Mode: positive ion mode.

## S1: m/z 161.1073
1. 139.982 / 2
2. 144.081 / 100 [C10H10N+ loss of NH3]
3. 145.084 / 12
Which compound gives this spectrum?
Ion C10H13N2+, likely [M+H]+ of C10H12N2; structure open. Likely class: Indoles and derivatives. Elutes at 79 s.
Ranked candidates for C10H12N2 [M+H]+: Tryptamine, NCCc1c[nH]c2ccccc12 0.20 | none of these 0.80

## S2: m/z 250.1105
1. 56.050 / 16 [C3H6N+ loss of C7H14O4S]
2. 74.024 / 21 [C2H4NO2+ loss of C8H16O2S]
3. 75.027 / 7
4. 86.096 / 4 [C5H12N+ loss of C5H8O4S]
5. 102.055 / 11 [C4H8NO2+ loss of C6H12O2S]
6. 112.076 / 5 [C6H10NO+ loss of C4H10O3S]
7. 120.081 / 8 [C8H10N+ loss of C2H10O4S]
8. 126.055 / 4 [C6H8NO2+ loss of C4H12O2S]
9. 138.055 / 8 [C7H8NO2+ loss of C3H12O2S]
10. 140.107 / 17 [C8H14NO+ loss of C2H6O3S]
11. 158.081 / 9 [C7H12NO3+ loss of C3H8OS]
12. 166.053 / 34 [C5H12NO3S+ loss of C5H8O]
13. 186.113 / 100 [C9H16NO3+ loss of CH4OS]
14. 187.116 / 11
15. 188.071 / 4
16. 189.019 / 4
17. 214.087 / 8
18. 216.048 / 18
19. 226.923 / 6
20. 232.097 / 11
21. 234.058 / 33
22. 250.107 / 8
What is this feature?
Ion C10H20NO4S+, likely [M+H]+ of C10H19NO4S; structure open. Likely class: Carboxylic acids and derivatives. Elutes at 83 s.
Ranked candidates for C10H19NO4S [M+H]+: CCCCC(=O)NC(CCS(C)=O)C(=O)O (in silico) 0.12 | none of these 0.88

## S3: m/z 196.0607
1. 83.930 / 11
2. 84.938 / 10
3. 89.060 / 27
4. 110.060 / 15 [C6H8NO+ loss of C3H2O3]
5. 113.964 / 12
6. 124.039 / 11 [C6H6NO2+ loss of C3H4O2]
7. 125.964 / 25
8. 126.055 / 13 [C6H8NO2+ loss of C3H2O2]
9. 126.972 / 21
10. 131.951 / 34
11. 136.040 / 100 [C7H6NO2+ loss of C2H4O2]
12. 137.060 / 22 [C8H9O2+ loss of CHNO2]
13. 149.962 / 36
14. 150.055 / 13 [C8H8NO2+ loss of CH2O2]
15. 153.102 / 13
16. 154.050 / 97 [C7H8NO3+ loss of C2H2O]
17. 154.966 / 11
18. 155.053 / 13
19. 172.978 / 27
20. 174.985 / 30
21. 178.050 / 19 [C9H8NO3+ loss of H2O]
22. 196.061 / 25 [C9H10NO4+ (precursor)]
Best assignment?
Ion C9H10NO4+, likely [M+H]+ of C9H9NO4; structure open. Elutes at 85 s.

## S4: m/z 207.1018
1. 67.055 / 9 [C5H7+ loss of C7H8O3]
2. 84.960 / 14
3. 91.054 / 19 [C7H7+ loss of C5H8O3]
4. 105.070 / 27 [C8H9+ loss of C4H6O3]
5. 117.070 / 9 [C9H9+ loss of C3H6O3]
6. 119.086 / 62 [C9H11+ loss of C3H4O3]
7. 129.070 / 24 [C10H9+ loss of C2H6O3]
8. 143.086 / 34 [C11H11+ loss of CH2O2 + H2O]
9. 146.060 / 73
10. 147.044 / 7 [C9H7O2+ loss of C3H8O]
11. 147.081 / 100 [C10H11O+ loss of C2H4O2]
12. 148.084 / 13
13. 161.096 / 16 [C11H13O+ loss of CH2O2]
14. 162.055 / 6
15. 165.091 / 8 [C10H13O2+ loss of C2H2O]
16. 171.080 / 7 [C12H11O+ loss of 2 H2O]
17. 180.052 / 88
18. 181.036 / 12
19. 184.969 / 14
20. 189.055 / 13
21. 189.091 / 19 [C12H13O2+ loss of H2O]
22. 207.102 / 15 [C12H15O3+ (precursor)]
Which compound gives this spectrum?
Composition C12H15O3+; not identified further. Elutes at 88 s.
Ranked candidates for C12H14O3 [M+H]+: CC(=O)C=CC=CC=CC1CCC(=O)O1 (in silico) 0.06 | 1,5,5a,6,7,8a,9,9a-octahydroazuleno[6,7-b]furan-2,8-dione, O=C1CC2CC3C(=O)CCC3CC=C2O1 0.06 | none of these 0.88

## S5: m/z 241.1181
1. 70.065 / 5 [C4H8N+ loss of C7H9NO4]
2. 84.044 / 7 [C4H6NO+ loss of C7H11NO3]
3. 84.081 / 2
4. 86.096 / 14 [C5H12N+ loss of C6H5NO4]
5. 102.091 / 8 [C5H12NO+ loss of C6H5NO3]
6. 125.071 / 37 [C6H9N2O+ loss of C5H8O3]
7. 141.066 / 2
8. 153.066 / 12 [C7H9N2O2+ loss of C4H8O2]
9. 195.077 / 100 [C9H11N2O3+ loss of C2H6O]
10. 196.080 / 10
11. 196.098 / 2
12. 197.082 / 3
13. 197.129 / 10 [C10H17N2O2+ loss of CO2]
14. 209.092 / 2
15. 224.001 / 4
16. 225.124 / 3
17. 241.118 / 7 [C11H17N2O4+ (precursor)]
What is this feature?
Ion C11H17N2O4+, likely [M+H]+ of C11H16N2O4; structure open. Elutes at 89 s.
Ranked candidates for C11H16N2O4 [M+H]+: CCOC(=O)CC1NC(=O)C2CCCN2C1=O (in silico) 0.20 | none of these 0.80

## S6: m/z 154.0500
1. 51.940 / 5
2. 67.055 / 3
3. 72.937 / 23
4. 83.930 / 3
5. 85.945 / 4
6. 90.948 / 8
7. 93.070 / 4
8. 95.049 / 4 [C6H7O+ loss of CHNO2]
9. 95.086 / 6
10. 103.956 / 3
11. 109.065 / 3
12. 111.080 / 3
13. 112.039 / 25 [C5H6NO2+ loss of C2H2O]
14. 113.964 / 71
15. 126.972 / 3
16. 130.017 / 5
17. 131.951 / 6
18. 131.974 / 18
19. 140.034 / 100 [C6H6NO3+ loss of CH2]
20. 141.038 / 7
21. 149.961 / 8
22. 154.050 / 14 [C7H8NO3+ (precursor)]
Identity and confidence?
Ion C7H8NO3+, likely [M+H]+ of C7H7NO3; structure open. Elutes at 100 s.
Ranked candidates for C7H7NO3 [M+H]+: methyl 5-hydroxypyridine-2-carboxylate, COC(=O)c1ccc(O)cn1 0.08 | methyl 3-hydroxypyridine-2-carboxylate, COC(=O)c1ncccc1O 0.05 | none of these 0.87

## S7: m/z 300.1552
1. 69.070 / 6 [C5H9+]
2. 70.065 / 6 [C4H8N+]
3. 72.081 / 4
4. 76.040 / 12 [C2H6NO2+]
5. 84.044 / 22 [C4H6NO+]
6. 86.096 / 45 [C5H12N+]
7. 89.060 / 3
8. 91.887 / 3
9. 91.890 / 3
10. 100.076 / 9 [C5H10NO+]
11. 116.071 / 9 [C5H10NO2+ loss of C8H12N2O3]
12. 125.071 / 6 [C6H9N2O+ loss of C7H13NO4]
13. 129.066 / 30 [C5H9N2O2+ loss of C8H13NO3]
14. 141.102 / 3
15. 157.133 / 5 [C8H17N2O+ loss of C5H5NO4]
16. 169.133 / 4 [C9H17N2O+ loss of C4H5NO4]
17. 189.123 / 3
18. 197.129 / 100 [C10H17N2O2+ loss of C3H5NO3]
19. 198.132 / 10
20. 225.123 / 13 [C11H17N2O3+ loss of C2H5NO2]
21. 254.150 / 5 [C12H20N3O3+ loss of CH2O2]
22. 268.140 / 3
What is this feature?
Ion C13H22N3O5+, likely [M+H]+ of C13H21N3O5; structure open. Elutes at 100 s.

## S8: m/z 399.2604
1. 70.065 / 37 [C4H8N+]
2. 70.971 / 4
3. 72.081 / 4
4. 83.049 / 5 [C5H7O+]
5. 86.096 / 7 [C5H12N+]
6. 111.044 / 8 [C6H7O2+]
7. 129.055 / 5 [C6H9O3+]
8. 130.108 / 5
9. 139.039 / 11 [C7H7O3+]
10. 147.065 / 7 [C6H11O4+]
11. 148.827 / 4
12. 153.055 / 30 [C8H9O3+]
13. 185.165 / 6 [C10H21N2O+]
14. 186.956 / 5
15. 187.108 / 100 [C8H15N2O3+]
16. 188.112 / 6
17. 198.979 / 4
18. 226.908 / 5
19. 356.757 / 5
Which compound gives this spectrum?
Ion C19H35N4O5+, likely [M+H]+ of C19H34N4O5; structure open. Likely class: Polypeptides. Elutes at 102 s.
Ranked candidates for C19H34N4O5 [M+H]+: CC(C)CC(N)C(=O)NC(C(=O)N1CCCC1C(=O)NC(C)C(=O)O)C(C)C (in silico) 0.06 | CCC(C)C(N)C(=O)NC(C(=O)N1CCCC1C(=O)NC(C)C(=O)O)C(C)C (in silico) 0.04 | CCC(C)C(NC(=O)C(N)C(C)C)C(=O)N1CCCC1C(=O)NC(C)C(=O)O (in silico) 0.04 | none of these 0.86

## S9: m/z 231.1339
1. 60.045 / 9 [C2H6NO+ loss of C8H13NO3]
2. 70.065 / 54 [C4H8N+ loss of C6H11NO4]
3. 72.081 / 24 [C4H10N+ loss of C6H9NO4]
4. 84.960 / 8
5. 86.097 / 12 [C5H12N+ loss of C5H7NO4]
6. 87.055 / 6 [C3H7N2O+ loss of C7H12O3]
7. 91.889 / 7
8. 113.082 / 20
9. 114.092 / 6 [C6H12NO+ loss of C4H7NO3]
10. 115.087 / 9 [C5H11N2O+ loss of C5H8O3]
11. 116.071 / 100 [C5H10NO2+ loss of C5H9NO2]
12. 118.086 / 5 [C5H12NO2+ loss of C5H7NO2]
13. 128.107 / 14 [C7H14NO+ loss of C3H5NO3]
14. 141.103 / 5 [C7H13N2O+ loss of C3H6O3]
15. 146.118 / 23 [C7H16NO2+ loss of C3H3NO2]
16. 159.113 / 23 [C7H15N2O2+ loss of C3H4O2]
17. 161.092 / 8 [C6H13N2O3+ loss of C4H6O]
18. 168.138 / 13
19. 186.023 / 6
20. 186.113 / 17 [C9H16NO3+ loss of CH3NO]
21. 208.955 / 8
22. 214.108 / 11 [C10H16NO4+ loss of NH3]
Which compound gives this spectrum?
Composition C10H19N2O4+; not identified further. Elutes at 104 s.

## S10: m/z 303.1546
1. 70.065 / 48 [C4H8N+]
2. 71.049 / 4 [C4H7O+]
3. 72.081 / 6 [C4H10N+]
4. 98.060 / 17 [C5H8NO+]
5. 111.117 / 7 [C8H15+ loss of C5H8N2O6]
6. 112.076 / 100 [C6H10NO+ loss of C7H13NO5]
7. 113.079 / 6
8. 126.091 / 7 [C7H12NO+ loss of C6H11NO5]
9. 144.102 / 8 [C7H14NO2+ loss of C6H9NO4]
10. 186.112 / 8 [C9H16NO3+ loss of C4H7NO3]
11. 197.092 / 98 [C9H13N2O3+ loss of C4H10O3]
12. 198.096 / 10
13. 203.139 / 16 [C9H19N2O3+ loss of C4H4O3]
14. 215.103 / 6 [C9H15N2O4+ loss of C4H8O2]
15. 226.107 / 8 [C11H16NO4+ loss of C2H7NO2]
16. 243.134 / 8 [C11H19N2O4+ loss of C2H4O2]
17. 244.118 / 6 [C11H18NO5+ loss of C2H5NO]
18. 253.880 / 4
19. 257.113 / 6 [C11H17N2O5+ loss of C2H6O]
20. 259.165 / 5 [C12H23N2O4+ loss of CO2]
21. 264.045 / 5
22. 285.144 / 32 [C13H21N2O5+ loss of H2O]
What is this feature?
Ion C13H23N2O6+, likely [M+H]+ of C13H22N2O6; structure open. Elutes at 109 s.

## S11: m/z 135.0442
1. 53.039 / 4
2. 55.935 / 8
3. 59.050 / 5
4. 73.065 / 8
5. 79.054 / 28 [C6H7+ loss of C2O2]
6. 88.953 / 4
7. 90.063 / 3
8. 90.948 / 5
9. 91.054 / 77 [C7H7+ loss of CO2]
10. 93.070 / 6
11. 93.984 / 4
12. 95.049 / 14
13. 97.008 / 7
14. 106.992 / 5
15. 107.049 / 100 [C7H7O+ loss of CO]
16. 107.086 / 4
17. 108.053 / 4
18. 119.016 / 14
19. 119.025 / 4
20. 125.003 / 10
21. 135.044 / 46 [C8H7O2+ (precursor)]
Annotation?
Composition C8H7O2+; not identified further. Elutes at 112 s.
Ranked candidates: Phthalide, O=C1OCc2ccccc21 as [M+H]+ 0.20 | Mandelic acid, O=C(O)C(O)c1ccccc1 as [M+H-H2O]+ 0.13 | 4-(Hydroxymethyl)benzoic acid, O=C(O)c1ccc(CO)cc1 as [M+H-H2O]+ 0.03 | none of these 0.64

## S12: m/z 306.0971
1. 74.060 / 19 [C3H8NO+]
2. 86.097 / 4
3. 109.065 / 5 [C7H9O+ loss of C8H7NO5]
4. 116.071 / 4 [C5H10NO2+ loss of C10H6O4]
5. 123.044 / 100 [C7H7O2+ loss of C8H9NO4]
6. 124.048 / 6
7. 129.066 / 4
8. 139.039 / 21 [C7H7O3+ loss of C8H9NO3]
9. 146.060 / 4 [C9H8NO+ loss of C6H8O5]
10. 151.039 / 10 [C8H7O3+ loss of C7H9NO3]
11. 158.118 / 4
12. 160.076 / 40 [C10H10NO+ loss of C5H6O5]
13. 163.039 / 15 [C9H7O3+ loss of C6H9NO3]
14. 188.071 / 39 [C11H10NO2+ loss of C4H6O4]
15. 189.074 / 5
16. 205.097 / 22
17. 206.101 / 4
18. 219.029 / 4 [C11H7O5+ loss of C4H9NO]
19. 261.124 / 5
20. 271.061 / 4
21. 289.070 / 23 [C15H13O6+ loss of NH3]
22. 290.074 / 7
Which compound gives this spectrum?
Ion formula probably C15H16NO6+. Elutes at 121 s.

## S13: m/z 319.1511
1. 60.045 / 4
2. 60.056 / 5
3. 72.081 / 10 [C4H10N+]
4. 84.960 / 7
5. 86.096 / 8 [C5H12N+]
6. 87.055 / 4
7. 114.091 / 5 [C6H12NO+]
8. 159.113 / 52 [C7H15N2O2+ loss of C7H4N4O]
9. 160.116 / 6
10. 173.128 / 8
11. 187.108 / 14 [C8H15N2O3+ loss of C6H4N4]
12. 231.077 / 10 [C12H11N2O3+ loss of C2H8N4]
13. 233.139 / 6 [C12H17N4O+ loss of C2H2N2O2]
14. 236.984 / 4
15. 254.995 / 7
16. 259.119 / 21 [C13H15N4O2+ loss of CH4N2O]
17. 277.129 / 100 [C13H17N4O3+ loss of CH2N2]
18. 278.134 / 13
19. 284.113 / 5
20. 302.125 / 52 [C14H16N5O3+ loss of NH3]
21. 303.128 / 8
22. 319.151 / 85 [C14H19N6O3+ (precursor)]
Which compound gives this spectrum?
Ion formula probably C14H19N6O3+. Elutes at 121 s.

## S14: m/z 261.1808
1. 60.045 / 5 [C2H6NO+]
2. 70.065 / 4 [C4H8N+ loss of C8H17NO4]
3. 74.060 / 11 [C3H8NO+ loss of C9H17NO3]
4. 81.034 / 5 [C5H5O+ loss of C7H20N2O3]
5. 85.065 / 5 [C5H9O+ loss of C7H16N2O3]
6. 86.096 / 100 [C5H12N+ loss of C7H13NO4]
7. 87.100 / 7
8. 116.071 / 37 [C5H10NO2+ loss of C7H15NO2]
9. 120.081 / 29 [C8H10N+ loss of C4H15NO4]
10. 123.081 / 3
11. 130.086 / 17 [C6H12NO2+ loss of C6H13NO2]
12. 132.102 / 11 [C6H14NO2+ loss of C6H11NO2]
13. 148.097 / 85 [C6H14NO3+ loss of C6H11NO]
14. 149.100 / 4
15. 152.071 / 7
16. 158.081 / 7 [C7H12NO3+ loss of C5H13NO]
17. 169.086 / 6 [C9H13O3+ loss of C3H12N2O]
18. 172.097 / 4 [C8H14NO3+ loss of C4H11NO]
19. 188.071 / 4
20. 191.107 / 4
21. 243.170 / 8 [C12H23N2O3+ loss of H2O]
22. 261.181 / 6 [C12H25N2O4+ (precursor)]
What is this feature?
Ion C12H25N2O4+, likely [M+H]+ of C12H24N2O4; structure open. Likely class: Carboxylic acids and derivatives. Elutes at 126 s.
Ranked candidates for C12H24N2O4 [M+H]+: CCC(C)C(N)C(=O)NC(C(=O)O)C(O)C(C)C (in silico) 0.11 | none of these 0.89

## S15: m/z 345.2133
1. 72.081 / 54 [C4H10N+]
2. 86.096 / 100 [C5H12N+]
3. 87.055 / 7 [C3H7N2O+]
4. 89.060 / 8 [C4H9O2+]
5. 118.086 / 11 [C5H12NO2+]
6. 127.087 / 10 [C6H11N2O+]
7. 128.107 / 14 [C7H14NO+]
8. 133.086 / 6 [C6H13O3+]
9. 138.092 / 6 [C8H12NO+]
10. 141.103 / 20 [C7H13N2O+]
11. 143.118 / 10 [C7H15N2O+]
12. 155.118 / 18 [C8H15N2O+ loss of C7H14N2O4]
13. 169.097 / 11 [C8H13N2O2+ loss of C7H16N2O3]
14. 183.113 / 19 [C9H15N2O2+ loss of C6H14N2O3]
15. 186.124 / 49 [C8H16N3O2+ loss of C7H13NO3]
16. 200.140 / 66 [C9H18N3O2+ loss of C6H11NO3]
17. 201.124 / 16 [C9H17N2O3+ loss of C6H12N2O2]
18. 201.143 / 6
19. 214.119 / 9 [C9H16N3O3+ loss of C6H13NO2]
20. 216.171 / 19 [C10H22N3O2+ loss of C5H7NO3]
21. 228.134 / 18 [C10H18N3O3+ loss of C5H11NO2]
22. 265.155 / 5 [C14H21N2O3+ loss of CH8N2O2]
What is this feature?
Ion C15H29N4O5+, likely [M+H]+ of C15H28N4O5; structure open. Elutes at 126 s.

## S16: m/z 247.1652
1. 56.050 / 6 [C3H6N+ loss of C8H17NO4]
2. 58.066 / 6 [C3H8N+ loss of C8H15NO4]
3. 72.081 / 49 [C4H10N+ loss of C7H13NO4]
4. 74.060 / 43 [C3H8NO+ loss of C8H15NO3]
5. 84.044 / 10 [C4H6NO+ loss of C7H17NO3]
6. 86.096 / 85 [C5H12N+ loss of C6H11NO4]
7. 87.100 / 47
8. 101.071 / 8 [C4H9N2O+ loss of C7H14O3]
9. 124.087 / 11
10. 128.107 / 4
11. 129.103 / 3
12. 146.118 / 100 [C7H16NO2+ loss of C4H7NO2]
13. 147.121 / 7
14. 155.118 / 5 [C8H15N2O+ loss of C3H8O3]
15. 173.129 / 51 [C8H17N2O2+ loss of C3H6O2]
16. 174.132 / 7
17. 201.123 / 5 [C9H17N2O3+ loss of C2H6O]
18. 212.071 / 9
19. 224.927 / 5
20. 229.155 / 6 [C11H21N2O3+ loss of H2O]
21. 230.081 / 11
22. 247.165 / 23 [C11H23N2O4+ (precursor)]
Which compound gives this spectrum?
Ion C11H23N2O4+, likely [M+H]+ of C11H22N2O4; structure open. Elutes at 127 s.

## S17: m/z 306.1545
1. 70.065 / 22 [C4H8N+]
2. 81.033 / 10 [C5H5O+]
3. 84.081 / 24 [C5H10N+]
4. 86.096 / 100 [C5H12N+]
5. 87.068 / 17
6. 96.044 / 9 [C5H6NO+]
7. 98.060 / 9 [C5H8NO+]
8. 102.055 / 32 [C4H8NO2+]
9. 116.071 / 17 [C5H10NO2+ loss of C8H14O5]
10. 123.044 / 12 [C7H7O2+ loss of C6H17NO5]
11. 132.102 / 23 [C6H14NO2+ loss of C7H10O5]
12. 139.039 / 34 [C7H7O3+ loss of C6H17NO4]
13. 158.081 / 13 [C7H12NO3+ loss of C6H12O4]
14. 163.039 / 16 [C9H7O3+ loss of C4H17NO4]
15. 194.085 / 64
16. 224.128 / 20 [C12H18NO3+ loss of CH6O4]
17. 242.139 / 24 [C12H20NO4+ loss of CH2O2 + H2O]
18. 243.170 / 13
19. 260.149 / 45 [C12H22NO5+ loss of CH2O2]
20. 262.155 / 12
21. 288.144 / 10 [C13H22NO6+ loss of H2O]
22. 306.154 / 14 [C13H24NO7+ (precursor)]
Which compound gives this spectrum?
Ion C13H24NO7+, likely [M+H]+ of C13H23NO7; structure open. Elutes at 128 s.
Ranked candidates for C13H23NO7 [M+H]+: CCC(C)C(NC(=O)C1(O)CC(O)C(O)C(O)C1)C(=O)O 0.45 | CC(C)CC(NC(=O)C1(O)CC(O)C(O)C(O)C1)C(=O)O (in silico) 0.09 | none of these 0.46

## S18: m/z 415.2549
1. 55.055 / 3
2. 70.065 / 6 [C4H8N+]
3. 72.081 / 100 [C4H10N+]
4. 73.084 / 5
5. 86.096 / 25 [C5H12N+]
6. 116.071 / 42 [C5H10NO2+]
7. 159.113 / 2
8. 173.129 / 4 [C8H17N2O2+]
9. 183.113 / 16 [C9H15N2O2+]
10. 201.124 / 8 [C9H17N2O3+]
11. 215.139 / 10 [C10H19N2O3+]
12. 237.159 / 3
13. 282.181 / 28 [C14H24N3O3+ loss of C5H11NO3]
14. 283.185 / 6
15. 300.191 / 2
Best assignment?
Ion C19H35N4O6+, likely [M+H]+ of C19H34N4O6; structure open. Likely class: Polypeptides. Elutes at 133 s.
Ranked candidates for C19H34N4O6 [M+H]+: CCC(C)C(N)C(=O)NC(CO)C(=O)NC(C(=O)N1CCCC1C(=O)O)C(C)C (in silico) 0.16 | none of these 0.84

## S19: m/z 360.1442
1. 70.065 / 4 [C4H8N+]
2. 72.081 / 7 [C4H10N+]
3. 81.033 / 6 [C5H5O+]
4. 86.096 / 18 [C5H12N+]
5. 118.086 / 4
6. 123.044 / 8 [C7H7O2+]
7. 131.118 / 5
8. 163.075 / 4
9. 190.086 / 8 [C11H12NO2+ loss of C8H10O4]
10. 191.070 / 23 [C11H11O3+ loss of C8H11NO3]
11. 192.074 / 5
12. 203.070 / 3
13. 208.097 / 100 [C11H14NO3+ loss of C8H8O3]
14. 209.100 / 12
15. 224.029 / 6
16. 228.134 / 3
17. 242.150 / 3
18. 270.035 / 3
19. 287.061 / 7
20. 305.072 / 6
21. 325.107 / 4 [C19H17O5+ loss of H2O + NH3]
22. 360.143 / 15 [C19H22NO6+ (precursor)]
Identity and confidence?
Ion C19H22NO6+, likely [M+H]+ of C19H21NO6; structure open. Elutes at 133 s.
Ranked candidates for C19H21NO6 [M+H]+: Oc1ccc(C2Oc3cc(O)c(C4CCCN4)c(O)c3CC2O)cc1O (in silico) 0.12 | Oc1ccc(C2Oc3c(c(O)cc(O)c3C3CCCN3)CC2O)cc1O (in silico) 0.03 | none of these 0.85

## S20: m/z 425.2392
1. 70.065 / 46 [C4H8N+]
2. 72.081 / 24 [C4H10N+]
3. 116.071 / 15 [C5H10NO2+]
4. 213.123 / 100 [C10H17N2O3+]
5. 214.127 / 11
Annotation?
Composition C20H33N4O6+; not identified further. Likely class: Polypeptides. Elutes at 133 s.

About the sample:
Sample origin: Homo sapiens
Mass spectrometer: Q Exactive
Run details: method: positive mode, Q Exactive; material: stool; clinical group: schizophrenia
Dataset: Schizophrenia and aging study
Tags: Metabolomics, Stool, LC/MS
